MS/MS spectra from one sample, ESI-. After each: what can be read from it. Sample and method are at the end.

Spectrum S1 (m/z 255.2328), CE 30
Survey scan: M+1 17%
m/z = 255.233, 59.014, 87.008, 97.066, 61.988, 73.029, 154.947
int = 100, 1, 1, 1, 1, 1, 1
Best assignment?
Assigned ions: 97.066 C6H9O-, 73.029 C3H5O2-, 59.014 C2H3O2-. The ion is C16H31O2-. Likely class: Fatty Acyls. Retention 12.4 min.

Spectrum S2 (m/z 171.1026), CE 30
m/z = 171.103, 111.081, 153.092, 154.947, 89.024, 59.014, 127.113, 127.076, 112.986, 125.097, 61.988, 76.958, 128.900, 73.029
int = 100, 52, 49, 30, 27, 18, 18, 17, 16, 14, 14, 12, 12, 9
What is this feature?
Assigned ions: 153.092 C9H13O2-, 127.113 C8H15O-, 127.076 C7H11O2-, 111.081 C7H11O-, 89.024 C3H5O3-, 59.014 C2H3O2-. The ion is C9H15O3-. Retention 12.4 min.

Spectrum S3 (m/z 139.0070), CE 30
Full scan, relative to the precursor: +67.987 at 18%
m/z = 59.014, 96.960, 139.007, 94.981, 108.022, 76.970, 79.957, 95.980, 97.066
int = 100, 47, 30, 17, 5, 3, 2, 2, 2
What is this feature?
Main product ions: 96.960 HO4S-, 59.014 C2H3O2-. C3H7O4S-; most likely C3H8O4S as [M-H]-. No structure assigned. Retention 12.4 min.

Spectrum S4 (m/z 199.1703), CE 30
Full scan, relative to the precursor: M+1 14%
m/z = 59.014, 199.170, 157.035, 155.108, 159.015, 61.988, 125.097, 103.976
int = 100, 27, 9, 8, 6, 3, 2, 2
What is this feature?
Assigned ions: 155.108 C9H15O2-, 59.014 C2H3O2-. C12H23O2-; most likely C12H24O2 as [M-H]-. No structure assigned. Retention 12.5 min.
Possible structures for C12H24O2 [M-H]- (probability): Decyl acetate, CCCCCCCCCCOC(C)=O (0.30); Methyl undecanoate, CCCCCCCCCCC(=O)OC (0.05); Ethyl decanoate, CCCCCCCCCC(=O)OCC (0.04); Octyl isobutyrate, CCCCCCCCOC(=O)C(C)C (0.03); none of these (0.58)

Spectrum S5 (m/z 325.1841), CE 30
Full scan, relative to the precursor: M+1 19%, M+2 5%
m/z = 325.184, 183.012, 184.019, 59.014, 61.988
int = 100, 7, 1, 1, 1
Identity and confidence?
Assigned ions: 183.012 C8H7O3S-, 59.014 C2H3O2-. C18H29O3S-; most likely C18H30O3S as [M-H]-. No structure assigned. Retention 12.5 min.
Possible structures for C18H30O3S [M-H]- (probability): 4-dodecan-3-ylbenzenesulfonic acid, CCCCCCCCCC(CC)c1ccc(S(=O)(=O)O)cc1 (0.17); 4-dodecan-2-ylbenzenesulfonic acid, CCCCCCCCCCC(C)c1ccc(S(=O)(=O)O)cc1 (0.11); Dodecylbenzenesulfonic acid, CCCCCCCCCCCCc1ccc(S(=O)(=O)O)cc1 (0.11); 4-dodecan-4-ylbenzenesulfonic acid, CCCCCCCCC(CCC)c1ccc(S(=O)(=O)O)cc1 (0.04); 4-dodecan-5-ylbenzenesulfonic acid, CCCCCCCC(CCCC)c1ccc(S(=O)(=O)O)cc1 (0.03); none of these (0.54)

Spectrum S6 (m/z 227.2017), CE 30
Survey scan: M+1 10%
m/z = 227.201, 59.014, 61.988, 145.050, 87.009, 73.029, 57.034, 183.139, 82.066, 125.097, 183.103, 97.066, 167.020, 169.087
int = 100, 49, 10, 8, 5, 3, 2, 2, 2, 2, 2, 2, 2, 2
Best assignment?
Main product ions: 183.139 C11H19O2-, 125.097 C8H13O-, 73.029 C3H5O2-, 59.014 C2H3O2-, 57.034 C3H5O-. The ion is C14H27O2-. Retention 12.5 min.

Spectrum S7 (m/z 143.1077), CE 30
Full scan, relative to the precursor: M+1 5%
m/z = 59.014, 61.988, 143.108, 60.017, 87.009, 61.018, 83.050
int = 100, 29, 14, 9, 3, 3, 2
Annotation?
The ion is C8H15O2-. Retention 12.6 min.

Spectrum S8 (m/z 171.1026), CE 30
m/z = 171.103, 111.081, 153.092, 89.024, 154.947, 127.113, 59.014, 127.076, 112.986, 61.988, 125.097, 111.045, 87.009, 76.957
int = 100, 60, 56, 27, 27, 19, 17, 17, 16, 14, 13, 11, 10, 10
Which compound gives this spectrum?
Assigned ions: 153.092 C9H13O2-, 111.081 C7H11O-. The ion is C9H15O3-. Retention 12.6 min.

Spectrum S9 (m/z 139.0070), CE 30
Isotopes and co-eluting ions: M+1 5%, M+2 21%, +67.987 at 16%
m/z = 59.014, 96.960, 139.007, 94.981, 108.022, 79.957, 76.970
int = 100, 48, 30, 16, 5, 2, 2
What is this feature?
Assigned ions: 96.960 HO4S-, 59.014 C2H3O2-. C3H7O4S-; most likely C3H8O4S as [M-H]-. No structure assigned. Retention 12.6 min.

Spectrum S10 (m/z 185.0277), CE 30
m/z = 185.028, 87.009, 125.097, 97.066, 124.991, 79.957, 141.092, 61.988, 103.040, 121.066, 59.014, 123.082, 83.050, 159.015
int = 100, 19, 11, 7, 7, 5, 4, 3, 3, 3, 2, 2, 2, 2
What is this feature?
Peaks explained: 121.066 C8H9O-, 103.040 C4H7O3-, 97.066 C6H9O-, 87.009 C3H3O3-, 83.050 C5H7O-, 59.014 C2H3O2-. The ion is C8H9O3S-. Retention 12.6 min.

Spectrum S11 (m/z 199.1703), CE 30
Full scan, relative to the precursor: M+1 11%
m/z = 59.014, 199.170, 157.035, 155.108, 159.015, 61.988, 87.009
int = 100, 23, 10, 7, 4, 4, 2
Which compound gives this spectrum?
Main product ions: 155.108 C9H15O2-, 59.014 C2H3O2-. C12H23O2-; most likely C12H24O2 as [M-H]-. No structure assigned. Retention 12.6 min.
Possible structures for C12H24O2 [M-H]- (probability): Decyl acetate, CCCCCCCCCCOC(C)=O (0.30); Methyl undecanoate, CCCCCCCCCCC(=O)OC (0.05); Ethyl decanoate, CCCCCCCCCC(=O)OCC (0.04); Octyl isobutyrate, CCCCCCCCOC(=O)C(C)C (0.03); none of these (0.58)

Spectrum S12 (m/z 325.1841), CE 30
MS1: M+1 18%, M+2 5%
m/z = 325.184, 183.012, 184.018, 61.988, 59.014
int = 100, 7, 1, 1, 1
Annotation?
Assigned ions: 183.012 C8H7O3S-, 59.014 C2H3O2-. C18H29O3S-; most likely C18H30O3S as [M-H]-. No structure assigned. Retention 12.7 min.
Possible structures for C18H30O3S [M-H]- (probability): 4-dodecan-3-ylbenzenesulfonic acid, CCCCCCCCCC(CC)c1ccc(S(=O)(=O)O)cc1 (0.17); 4-dodecan-2-ylbenzenesulfonic acid, CCCCCCCCCCC(C)c1ccc(S(=O)(=O)O)cc1 (0.11); Dodecylbenzenesulfonic acid, CCCCCCCCCCCCc1ccc(S(=O)(=O)O)cc1 (0.11); 4-dodecan-4-ylbenzenesulfonic acid, CCCCCCCCC(CCC)c1ccc(S(=O)(=O)O)cc1 (0.04); 4-dodecan-5-ylbenzenesulfonic acid, CCCCCCCC(CCCC)c1ccc(S(=O)(=O)O)cc1 (0.03); none of these (0.54)

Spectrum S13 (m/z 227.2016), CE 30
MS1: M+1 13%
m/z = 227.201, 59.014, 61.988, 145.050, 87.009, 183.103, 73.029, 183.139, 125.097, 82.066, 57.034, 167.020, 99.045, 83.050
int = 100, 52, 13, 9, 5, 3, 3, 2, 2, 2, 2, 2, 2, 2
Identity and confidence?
Main product ions: 183.139 C11H19O2-, 73.029 C3H5O2-, 59.014 C2H3O2-. The ion is C14H27O2-. Retention 12.7 min.

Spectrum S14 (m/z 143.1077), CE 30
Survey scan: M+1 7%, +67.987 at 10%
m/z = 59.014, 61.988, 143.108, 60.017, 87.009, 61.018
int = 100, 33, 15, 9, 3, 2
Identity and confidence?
The ion is C8H15O2-. Retention 12.7 min.

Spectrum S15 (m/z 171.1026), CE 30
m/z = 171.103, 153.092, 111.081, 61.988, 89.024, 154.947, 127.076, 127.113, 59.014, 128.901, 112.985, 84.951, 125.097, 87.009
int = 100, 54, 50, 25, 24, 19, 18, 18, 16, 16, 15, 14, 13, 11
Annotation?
Main product ions: 153.092 C9H13O2-, 111.081 C7H11O-. The ion is C9H15O3-. Retention 12.8 min.

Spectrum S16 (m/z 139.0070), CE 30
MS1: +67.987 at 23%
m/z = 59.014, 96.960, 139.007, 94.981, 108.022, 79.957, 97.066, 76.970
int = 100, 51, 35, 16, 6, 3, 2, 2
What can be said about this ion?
Main product ions: 96.960 HO4S-, 94.981 CH3O3S-, 59.014 C2H3O2-. C3H7O4S-; most likely C3H8O4S as [M-H]-. No structure assigned. Retention 12.8 min.

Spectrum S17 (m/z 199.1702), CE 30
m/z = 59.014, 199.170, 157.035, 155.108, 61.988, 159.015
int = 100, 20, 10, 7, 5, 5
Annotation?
Assigned ions: 155.108 C9H15O2-, 59.014 C2H3O2-. C12H23O2-; most likely C12H24O2 as [M-H]-. No structure assigned. Retention 12.8 min.
Possible structures for C12H24O2 [M-H]- (probability): Decyl acetate, CCCCCCCCCCOC(C)=O (0.30); Methyl undecanoate, CCCCCCCCCCC(=O)OC (0.05); Ethyl decanoate, CCCCCCCCCC(=O)OCC (0.04); Octyl isobutyrate, CCCCCCCCOC(=O)C(C)C (0.03); none of these (0.58)

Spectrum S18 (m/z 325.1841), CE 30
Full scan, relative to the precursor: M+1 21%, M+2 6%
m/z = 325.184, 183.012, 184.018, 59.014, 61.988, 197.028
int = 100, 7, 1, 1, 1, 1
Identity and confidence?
Peaks explained: 197.028 C9H9O3S-, 183.012 C8H7O3S-, 59.014 C2H3O2-. The ion is C18H29O3S-. Retention 12.8 min.

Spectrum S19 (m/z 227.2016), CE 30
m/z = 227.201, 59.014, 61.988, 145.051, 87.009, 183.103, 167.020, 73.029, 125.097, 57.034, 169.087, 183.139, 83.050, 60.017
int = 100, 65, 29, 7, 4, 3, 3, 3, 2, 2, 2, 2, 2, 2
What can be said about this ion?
The ion is C14H27O2-. Retention 12.9 min.

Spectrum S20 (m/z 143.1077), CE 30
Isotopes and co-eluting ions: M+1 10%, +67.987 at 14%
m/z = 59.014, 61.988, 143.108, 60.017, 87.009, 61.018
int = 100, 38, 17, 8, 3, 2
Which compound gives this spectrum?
The ion is C8H15O2-. Retention 12.9 min.

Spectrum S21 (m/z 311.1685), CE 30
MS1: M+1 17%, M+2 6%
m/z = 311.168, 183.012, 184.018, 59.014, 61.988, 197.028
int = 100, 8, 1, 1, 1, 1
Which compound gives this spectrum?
Fragments: 183.012 C8H7O3S-, 59.014 C2H3O2-. The ion is C17H27O3S-. Retention 12.9 min.

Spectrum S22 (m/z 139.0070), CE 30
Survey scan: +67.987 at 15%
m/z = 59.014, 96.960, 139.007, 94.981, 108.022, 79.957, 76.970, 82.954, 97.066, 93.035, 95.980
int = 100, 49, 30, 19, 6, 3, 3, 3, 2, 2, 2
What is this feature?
Fragment formulas: 96.960 HO4S-, 59.014 C2H3O2-. C3H7O4S-; most likely C3H8O4S as [M-H]-. No structure assigned. Retention 13.0 min.

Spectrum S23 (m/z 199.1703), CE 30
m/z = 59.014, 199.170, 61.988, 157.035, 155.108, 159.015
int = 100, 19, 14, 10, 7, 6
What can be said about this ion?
Main product ions: 155.108 C9H15O2-, 59.014 C2H3O2-. The ion is C12H23O2-. Retention 13.0 min.

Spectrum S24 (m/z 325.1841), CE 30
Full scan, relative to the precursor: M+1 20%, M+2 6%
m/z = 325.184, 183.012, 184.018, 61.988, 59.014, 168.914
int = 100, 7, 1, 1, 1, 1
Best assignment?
Assigned ions: 183.012 C8H7O3S-, 59.014 C2H3O2-. The ion is C18H29O3S-. Retention 13.0 min.

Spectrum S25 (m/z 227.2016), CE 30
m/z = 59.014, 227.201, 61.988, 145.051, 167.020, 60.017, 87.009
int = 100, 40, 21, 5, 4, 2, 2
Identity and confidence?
The ion is C14H27O2-. Retention 13.1 min.

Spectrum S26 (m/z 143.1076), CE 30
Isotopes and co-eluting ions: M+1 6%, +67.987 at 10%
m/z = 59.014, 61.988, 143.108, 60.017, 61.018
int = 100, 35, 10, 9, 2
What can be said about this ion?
The ion is C8H15O2-. Retention 13.1 min.

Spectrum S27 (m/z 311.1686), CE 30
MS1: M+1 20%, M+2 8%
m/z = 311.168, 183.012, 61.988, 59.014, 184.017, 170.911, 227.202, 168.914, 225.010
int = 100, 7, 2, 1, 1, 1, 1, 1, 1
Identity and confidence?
Peaks explained: 183.012 C8H7O3S-, 59.014 C2H3O2-. The ion is C17H27O3S-. Retention 13.1 min.

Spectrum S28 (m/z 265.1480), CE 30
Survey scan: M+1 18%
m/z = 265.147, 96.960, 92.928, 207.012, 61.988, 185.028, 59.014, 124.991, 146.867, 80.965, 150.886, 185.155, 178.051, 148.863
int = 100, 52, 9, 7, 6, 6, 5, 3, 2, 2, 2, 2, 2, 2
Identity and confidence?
Main product ions: 124.991 C2H5O4S-, 96.960 HO4S-, 59.014 C2H3O2-. The ion is C12H25O4S-. Retention 13.1 min.

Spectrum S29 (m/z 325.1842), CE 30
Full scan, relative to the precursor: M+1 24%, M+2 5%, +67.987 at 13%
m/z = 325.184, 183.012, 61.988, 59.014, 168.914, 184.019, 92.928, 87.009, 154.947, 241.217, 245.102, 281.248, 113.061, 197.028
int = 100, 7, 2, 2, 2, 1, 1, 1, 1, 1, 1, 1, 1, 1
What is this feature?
Main product ions: 183.012 C8H7O3S-, 113.061 C6H9O2-, 87.009 C3H3O3-, 59.014 C2H3O2-. The ion is C18H29O3S-. Likely class: Benzene and substituted derivatives. Retention 13.2 min.

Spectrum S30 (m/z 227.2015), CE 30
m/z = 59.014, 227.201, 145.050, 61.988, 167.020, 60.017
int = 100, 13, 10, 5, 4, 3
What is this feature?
The ion is C14H27O2-. Possibly formed in the source. Retention 13.2 min.

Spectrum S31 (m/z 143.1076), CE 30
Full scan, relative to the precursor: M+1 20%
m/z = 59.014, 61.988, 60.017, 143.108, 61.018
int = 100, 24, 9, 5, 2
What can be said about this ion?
The ion is C8H15O2-. Retention 13.3 min.

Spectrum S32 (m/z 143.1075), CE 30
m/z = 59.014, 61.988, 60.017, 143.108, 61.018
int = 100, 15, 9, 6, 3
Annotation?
The ion is C8H15O2-. Retention 13.5 min.

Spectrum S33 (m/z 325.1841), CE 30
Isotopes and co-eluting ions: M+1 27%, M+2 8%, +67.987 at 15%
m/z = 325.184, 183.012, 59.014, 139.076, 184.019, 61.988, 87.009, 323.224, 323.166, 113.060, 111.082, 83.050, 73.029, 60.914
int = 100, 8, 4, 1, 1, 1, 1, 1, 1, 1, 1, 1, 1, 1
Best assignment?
Fragments: 183.012 C8H7O3S-, 139.076 C8H11O2-, 87.009 C3H3O3-, 59.014 C2H3O2-. The ion is C18H29O3S-. Retention 13.6 min.

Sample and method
Organism: Homo sapiens
Instrument: Thermo Q Exactive Orbitrap
Material: blood serum
Clinical group: treatment-resistant depression
Run details: treatment: D; chromatography: Reversed phase; ACQUITY UPLC BEH C18 (50 x 2.1 mm, 1.7 µm); sample source: Blood serum
Study: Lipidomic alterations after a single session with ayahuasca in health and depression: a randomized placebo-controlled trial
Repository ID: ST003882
